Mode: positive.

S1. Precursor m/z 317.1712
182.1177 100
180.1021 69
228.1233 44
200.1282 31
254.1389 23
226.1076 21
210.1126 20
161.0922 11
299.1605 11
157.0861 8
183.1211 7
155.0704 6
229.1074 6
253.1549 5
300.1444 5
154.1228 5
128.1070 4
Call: Ion C14H25N2O6+, likely [M+H]+ of C14H24N2O6; structure open. It comes off at 170 s.
Peak formulas, by exact mass: m/z 300.1444 C14H22NO6+ (NH3 lost); m/z 299.1605 C14H23N2O5+ (H2O lost); m/z 254.1389 C13H20NO4+ (CH5NO2 lost); m/z 253.1549 C13H21N2O3+ (CH2O2 + H2O lost); m/z 229.1074 C11H17O5+ (C3H8N2O lost); m/z 228.1233 C11H18NO4+ (C3H7NO2 lost); m/z 226.1076 C11H16NO4+ (C3H9NO2 lost); m/z 210.1126 C11H16NO3+; m/z 200.1282 C10H18NO3+; m/z 182.1177 C10H16NO2+; m/z 180.1021 C10H14NO2+; m/z 161.0922 C6H13N2O3+; m/z 157.0861 C8H13O3+; m/z 155.0704 C8H11O3+; m/z 154.1228 C9H16NO+; m/z 128.1070 C7H14NO+

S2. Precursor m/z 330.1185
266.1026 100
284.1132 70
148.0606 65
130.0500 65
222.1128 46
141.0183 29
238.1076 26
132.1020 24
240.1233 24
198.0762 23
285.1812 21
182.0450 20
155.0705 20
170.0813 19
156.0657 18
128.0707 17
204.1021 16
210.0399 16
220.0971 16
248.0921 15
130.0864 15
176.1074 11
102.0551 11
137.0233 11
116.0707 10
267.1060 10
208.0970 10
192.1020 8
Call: Ion C14H20NO8+, likely [M+H]+ of C14H19NO8; structure open. It comes off at 172 s.
Peak formulas, by exact mass: m/z 284.1132 C13H18NO6+ (CH2O2 lost); m/z 266.1026 C13H16NO5+ (CH2O2 + H2O lost); m/z 248.0921 C13H14NO4+ (CH6O4 lost); m/z 240.1233 C12H18NO4+ (C2H2O4 lost); m/z 238.1076 C12H16NO4+ (C2H4O4 lost); m/z 222.1128 C12H16NO3+; m/z 220.0971 C12H14NO3+; m/z 210.0399 C9H8NO5+; m/z 208.0970 C11H14NO3+; m/z 204.1021 C12H14NO2+; m/z 198.0762 C9H12NO4+; m/z 192.1020 C11H14NO2+; m/z 182.0450 C8H8NO4+; m/z 176.1074 C11H14NO+; m/z 170.0813 C8H12NO3+; m/z 156.0657 C7H10NO3+; m/z 155.0705 C8H11O3+; m/z 148.0606 C5H10NO4+; m/z 141.0183 C6H5O4+; m/z 137.0233 C7H5O3+; m/z 132.1020 C6H14NO2+; m/z 130.0864 C6H12NO2+; m/z 130.0500 C5H8NO3+; m/z 128.0707 C6H10NO2+; m/z 116.0707 C5H10NO2+; m/z 102.0551 C4H8NO2+

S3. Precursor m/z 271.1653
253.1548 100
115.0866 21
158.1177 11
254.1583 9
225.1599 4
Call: Ion C13H23N2O4+, likely [M+H]+ of C13H22N2O4; structure open. It comes off at 174 s.
Peak formulas, by exact mass: m/z 253.1548 C13H21N2O3+ (H2O lost); m/z 225.1599 C12H21N2O2+ (CH2O2 lost); m/z 158.1177 C8H16NO2+; m/z 115.0866 C5H11N2O+

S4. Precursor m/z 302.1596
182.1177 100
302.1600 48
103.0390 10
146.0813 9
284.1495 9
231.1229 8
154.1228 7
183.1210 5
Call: Ion formula C14H24NO6+; adduct and structure open. It comes off at 175 s.
Peak formulas, by exact mass: m/z 302.1600 C14H24NO6+ (precursor); m/z 284.1495 C14H22NO5+ (H2O lost); m/z 231.1229 C11H19O5+ (C3H5NO lost); m/z 182.1177 C10H16NO2+; m/z 154.1228 C9H16NO+; m/z 146.0813 C6H12NO3+; m/z 103.0390 C4H7O3+

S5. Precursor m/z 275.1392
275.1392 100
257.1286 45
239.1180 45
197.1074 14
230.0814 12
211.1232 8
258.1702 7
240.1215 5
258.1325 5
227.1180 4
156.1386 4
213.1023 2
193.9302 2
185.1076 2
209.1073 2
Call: Ion C15H19N2O3+, likely [M+H]+ of C15H18N2O3; structure open. It comes off at 176 s.
Peak formulas, by exact mass: m/z 275.1392 C15H19N2O3+ (precursor); m/z 257.1286 C15H17N2O2+ (H2O lost); m/z 239.1180 C15H15N2O+ (2 H2O lost); m/z 230.0814 C13H12NO3+ (C2H7N lost); m/z 227.1180 C14H15N2O+ (CH4O2 lost); m/z 213.1023 C13H13N2O+ (C2H6O2 lost); m/z 211.1232 C14H15N2+ (CH2O2 + H2O lost); m/z 209.1073 C14H13N2+ (CH6O3 lost); m/z 197.1074 C13H13N2+ (C2H6O3 lost); m/z 185.1076 C12H13N2+ (C3H6O3 lost)

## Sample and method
Sample origin: Actinobacteria bacterium OK006
Mass spectrometer: Q Exactive
Material: culture supernatant
Medium: R2A
Strain: Actinobacteria bacterium OK006
Method: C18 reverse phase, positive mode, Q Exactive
Extract: methanol-water (1:1)
Project: Populus trees 153 microbial isolates
